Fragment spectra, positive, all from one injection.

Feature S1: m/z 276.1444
mass: 83.0851; y: 37 | mass: 102.0555; y: 69; annotation: C4H8NO2+ | mass: 111.0806; y: 180; annotation: C7H11O+ | mass: 130.0504; y: 247; annotation: C5H8NO3+ | mass: 148.0610; y: 434; annotation: C5H10NO4+ | mass: 148.1197; y: 22 | mass: 149.0674; y: 28 | mass: 212.1273; y: 21 | mass: 240.1241; y: 45; annotation: C12H18NO4+ | mass: 258.1343; y: 999; annotation: C12H20NO5+ | mass: 259.1372; y: 178 | mass: 260.1390; y: 41 | mass: 276.1443; y: 80; annotation: C12H22NO6+ precursor
Identity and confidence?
C12H22NO6+; most likely C12H21NO6 as [M+H]+. No structure assigned. Likely class: Carboxylic acids and derivatives. Observed at 2.3 min.
Chance of each structure for C12H21NO6 [M+H]+: CCCC(O)CCC(=O)NC(CCC(=O)O)C(=O)O (in silico), p=0.08; 2-(3-hydroxyheptanoylamino)pentanedioic acid, CCCCC(O)CC(=O)NC(CCC(=O)O)C(=O)O (in silico), p=0.08; not listed, p=0.84

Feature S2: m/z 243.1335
mass: 84.0435; y: 296; annotation: C4H6NO+ | mass: 85.0451; y: 141 | mass: 86.0972; y: 214; annotation: C5H12N+ | mass: 86.1191; y: 116 | mass: 95.0824; y: 116 | mass: 103.0934; y: 120 | mass: 123.1156; y: 141; annotation: C9H15+ | mass: 132.1030; y: 360; annotation: C6H14NO2+ | mass: 133.1082; y: 129 | mass: 140.1233; y: 146 | mass: 144.0983; y: 141 | mass: 155.0705; y: 129; annotation: C8H11O3+ | mass: 197.1277; y: 999; annotation: C10H17N2O2+ | mass: 198.1315; y: 227 | mass: 225.1246; y: 253; annotation: C11H17N2O3+ | mass: 227.1773; y: 124 | mass: 241.1356; y: 141 | mass: 243.1337; y: 900; annotation: C11H19N2O4+ precursor
Which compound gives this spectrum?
C11H19N2O4+; most likely C11H18N2O4 as [M+H]+. No structure assigned. Observed at 2.4 min.
Chance of each structure for C11H18N2O4 [M+H]+: Pyroglutamylleucine, CC(C)CC(NC(=O)C1CCC(=O)N1)C(=O)O, p=0.38; PyroglutamylIsoleucine, CCC(C)C(NC(=O)C1CCC(=O)N1)C(=O)O, p=0.07; 2-[(5-oxopyrrolidine-2-carbonyl)amino]hexanoic acid, CCCCC(NC(=O)C1CCC(=O)N1)C(=O)O, p=0.04; not listed, p=0.51

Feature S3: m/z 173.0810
mass: 82.0762; y: 61 | mass: 85.0648; y: 350; annotation: C5H9O+ | mass: 85.0800; y: 66 | mass: 86.0635; y: 71 | mass: 109.0687; y: 74 | mass: 114.0908; y: 61 | mass: 127.0757; y: 819; annotation: C7H11O2+ | mass: 128.0746; y: 71 | mass: 128.0971; y: 71 | mass: 130.0383; y: 56 | mass: 155.0474; y: 89 | mass: 155.0707; y: 999; annotation: C8H11O3+ | mass: 156.0709; y: 185 | mass: 173.0816; y: 421; annotation: C8H13O4+ precursor
Best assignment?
C8H13O4+; most likely C8H12O4 as [M+H]+. No structure assigned. Observed at 2.5 min.

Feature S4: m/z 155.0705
mass: 85.0654; y: 999; annotation: C5H9O+ | mass: 86.0748; y: 155 | mass: 109.0687; y: 123 | mass: 110.0646; y: 107 | mass: 125.9960; y: 92 | mass: 127.0748; y: 533; annotation: C7H11O2+ | mass: 128.0903; y: 107 | mass: 155.0700; y: 418; annotation: C8H11O3+ precursor
What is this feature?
Composition C8H11O3+; not identified further. Observed at 2.5 min.

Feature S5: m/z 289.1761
mass: 84.0428; y: 47; annotation: C4H6NO+ | mass: 97.1008; y: 71; annotation: C7H13+ | mass: 101.0706; y: 99; annotation: C4H9N2O+ | mass: 125.0962; y: 264; annotation: C8H13O+ | mass: 129.0657; y: 272; annotation: C5H9N2O2+ | mass: 130.0503; y: 424; annotation: C5H8NO3+ | mass: 142.1205; y: 119 | mass: 147.0759; y: 607; annotation: C5H11N2O3+ | mass: 160.1326; y: 81; annotation: C8H18NO2+ | mass: 243.1698; y: 50; annotation: C12H23N2O3+ | mass: 244.1523; y: 47; annotation: C12H22NO4+ | mass: 245.0952; y: 47 | mass: 254.1395; y: 257; annotation: C13H20NO4+ | mass: 255.1400; y: 76 | mass: 271.1646; y: 588; annotation: C13H23N2O4+ | mass: 272.1526; y: 121; annotation: C13H22NO5+ | mass: 273.1375; y: 46 | mass: 289.1754; y: 999; annotation: C13H25N2O5+ precursor
Best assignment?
C13H25N2O5+; most likely C13H24N2O5 as [M+H]+. No structure assigned. Observed at 2.7 min.
Chance of each structure for C13H24N2O5 [M+H]+: 5-amino-2-(3-hydroxyoctanoylamino)-5-oxopentanoic acid, CCCCCC(O)CC(=O)NC(CCC(N)=O)C(=O)O (in silico), p=0.18; CCCCC(C)(O)CC(=O)NC(CCC(N)=O)C(=O)O, p=0.06; not listed, p=0.76

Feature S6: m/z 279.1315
mass: 104.0948; y: 78 | mass: 111.0882; y: 115; annotation: C4H12N2Na+ | mass: 133.0877; y: 72; annotation: C6H13O3+ | mass: 139.0529; y: 72 | mass: 151.0566; y: 81 | mass: 152.0353; y: 75; annotation: C7H6NO3+ | mass: 169.0590; y: 277 | mass: 178.0415; y: 78 | mass: 182.1196; y: 98; annotation: C10H16NO2+ | mass: 184.0786; y: 72 | mass: 199.0368; y: 90 | mass: 236.0697; y: 64 | mass: 239.0840; y: 72 | mass: 240.1074; y: 66 | mass: 248.0972; y: 66 | mass: 261.1185; y: 81; annotation: C12H18N2NaO3+ | mass: 262.1091; y: 78 | mass: 279.1337; y: 999; annotation: C12H20N2NaO4+ precursor
Identity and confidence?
C12H20N2NaO4+; most likely C12H20N2O4 as [M+Na]+. No structure assigned. Likely class: Carboxylic acids and derivatives. This ion alone may not settle the call. Observed at 2.9 min.

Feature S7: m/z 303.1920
mass: 101.0704; y: 115; annotation: C4H9N2O+ | mass: 129.0659; y: 147; annotation: C5H9N2O2+ | mass: 130.0502; y: 592; annotation: C5H8NO3+ | mass: 139.1120; y: 271; annotation: C9H15O+ | mass: 147.0769; y: 437; annotation: C5H11N2O3+ | mass: 148.0797; y: 37 | mass: 156.1374; y: 132; annotation: C9H18NO+ | mass: 157.1431; y: 38 | mass: 172.0859; y: 33 | mass: 174.1473; y: 64; annotation: C9H20NO2+ | mass: 240.1567; y: 48; annotation: C13H22NO3+ | mass: 257.1819; y: 37 | mass: 267.1687; y: 88; annotation: C14H23N2O3+ | mass: 268.1551; y: 227; annotation: C14H22NO4+ | mass: 269.1627; y: 37 | mass: 285.1816; y: 531; annotation: C14H25N2O4+ | mass: 286.1819; y: 141 | mass: 303.1917; y: 999; annotation: C14H27N2O5+ precursor
Best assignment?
C14H27N2O5+; most likely C14H26N2O5 as [M+H]+. No structure assigned. Observed at 3.2 min.

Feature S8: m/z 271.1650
mass: 95.0125; y: 63; annotation: C5H3O2+ | mass: 95.0901; y: 61 | mass: 97.1014; y: 164; annotation: C7H13+ | mass: 103.9038; y: 70 | mass: 125.0958; y: 359; annotation: C8H13O+ | mass: 126.0608; y: 61 | mass: 129.0664; y: 188; annotation: C5H9N2O2+ | mass: 130.0493; y: 354; annotation: C5H8NO3+ | mass: 131.0536; y: 164 | mass: 137.0195; y: 66 | mass: 142.1223; y: 63; annotation: C8H16NO+ | mass: 147.0752; y: 110; annotation: C5H11N2O3+ | mass: 225.1602; y: 63; annotation: C12H21N2O2+ | mass: 226.1414; y: 73; annotation: C12H20NO3+ | mass: 253.1561; y: 68; annotation: C13H21N2O3+ | mass: 254.1399; y: 246; annotation: C13H20NO4+ | mass: 269.0617; y: 70 | mass: 271.1660; y: 999; annotation: C13H23N2O4+ precursor
What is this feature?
Composition C13H23N2O4+; not identified further. Observed at 3.2 min.

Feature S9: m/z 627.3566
mass: 220.0365; y: 132 | mass: 257.1078; y: 157 | mass: 293.1568; y: 200 | mass: 298.1631; y: 123 | mass: 303.1893; y: 200 | mass: 309.1635; y: 123 | mass: 325.1732; y: 999 | mass: 326.1726; y: 166 | mass: 327.1655; y: 145 | mass: 343.1539; y: 123 | mass: 355.1243; y: 149; annotation: C12H20N4NaO7+ | mass: 365.1809; y: 128 | mass: 426.2830; y: 174 | mass: 510.0380; y: 136 | mass: 513.1776; y: 128 | mass: 585.1773; y: 170 | mass: 597.3559; y: 140 | mass: 624.3265; y: 136
What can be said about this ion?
C28H52N4NaO10+; most likely C14H26N2O5 as [2M+Na]+. No structure assigned. This ion alone may not settle the call. Observed at 3.2 min.

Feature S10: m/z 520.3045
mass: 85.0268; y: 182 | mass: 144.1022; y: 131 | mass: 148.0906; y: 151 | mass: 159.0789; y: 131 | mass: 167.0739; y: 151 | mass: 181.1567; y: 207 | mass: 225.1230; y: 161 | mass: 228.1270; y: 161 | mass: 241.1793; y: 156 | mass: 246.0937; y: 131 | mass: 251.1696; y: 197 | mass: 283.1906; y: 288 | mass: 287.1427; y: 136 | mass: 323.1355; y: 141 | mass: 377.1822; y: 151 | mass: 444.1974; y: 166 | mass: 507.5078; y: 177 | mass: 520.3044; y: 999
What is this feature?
No confident match or formula. Observed at 3.4 min.

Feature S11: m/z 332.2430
mass: 85.0283; y: 89; annotation: C4H5O2+ | mass: 97.0637; y: 64; annotation: C6H9O+ | mass: 113.0552; y: 77 | mass: 115.0757; y: 56; annotation: C6H11O2+ | mass: 135.8357; y: 60 | mass: 141.0893; y: 54; annotation: C8H13O2+ | mass: 145.0489; y: 112; annotation: C6H9O4+ | mass: 154.1248; y: 69 | mass: 162.0200; y: 110 | mass: 184.0706; y: 60 | mass: 220.0131; y: 60 | mass: 249.0864; y: 77 | mass: 255.1591; y: 127; annotation: C14H23O4+ | mass: 273.1672; y: 69; annotation: C14H25O5+ | mass: 306.0937; y: 56 | mass: 317.1743; y: 67 | mass: 318.1726; y: 120 | mass: 332.2436; y: 999; annotation: C17H34NO5+ precursor
What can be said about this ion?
Level 3: CAR 10:0;O | C17H33NO5 | [M+H]+. Observed at 3.7 min.

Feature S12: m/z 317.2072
mass: 84.0465; y: 88 | mass: 102.0550; y: 55; annotation: C4H8NO2+ | mass: 107.0853; y: 67; annotation: C8H11+ | mass: 129.0657; y: 165; annotation: C5H9N2O2+ | mass: 130.0505; y: 581; annotation: C5H8NO3+ | mass: 131.0554; y: 58 | mass: 147.0760; y: 318; annotation: C5H11N2O3+ | mass: 148.0792; y: 61 | mass: 162.0210; y: 74 | mass: 170.1523; y: 85; annotation: C10H20NO+ | mass: 171.0804; y: 54; annotation: C12H11O+ | mass: 188.1653; y: 123; annotation: C10H22NO2+ | mass: 254.1733; y: 60; annotation: C14H24NO3+ | mass: 282.1707; y: 322; annotation: C15H24NO4+ | mass: 283.1815; y: 72 | mass: 299.1976; y: 215; annotation: C15H27N2O4+ | mass: 300.1842; y: 102; annotation: C15H26NO5+ | mass: 317.2076; y: 999; annotation: C15H29N2O5+ precursor
Best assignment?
C15H29N2O5+; most likely C15H28N2O5 as [M+H]+. No structure assigned. Observed at 3.7 min.
Chance of each structure for C15H28N2O5 [M+H]+: 3-hydroxydecanoyl glutamine, CCCCCCCC(O)CC(=O)NC(CCC(N)=O)C(=O)O (in silico), p=0.09; NC(=O)CCC(NC(=O)CCCCCCCCCO)C(=O)O (in silico), p=0.04; not listed, p=0.87

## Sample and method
Sample origin: Homo sapiens
Acquired on: maXis
Study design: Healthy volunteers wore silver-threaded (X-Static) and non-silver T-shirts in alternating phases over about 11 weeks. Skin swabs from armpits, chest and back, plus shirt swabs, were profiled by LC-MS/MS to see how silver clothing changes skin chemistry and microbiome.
Preparation in this study: Swabs extracted in 50:50 ethanol-water, dried and resuspended with internal standards; UPLC C18 reverse phase, Maxis Impact II QTOF, positive ESI, data-dependent MS/MS.
Time: Week 8
Material: skin swab, armpit
Clinical group: healthy
Method: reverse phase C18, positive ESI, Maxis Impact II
Dataset: Lululemon clothes study
Keywords: clothes, beauty
Accession: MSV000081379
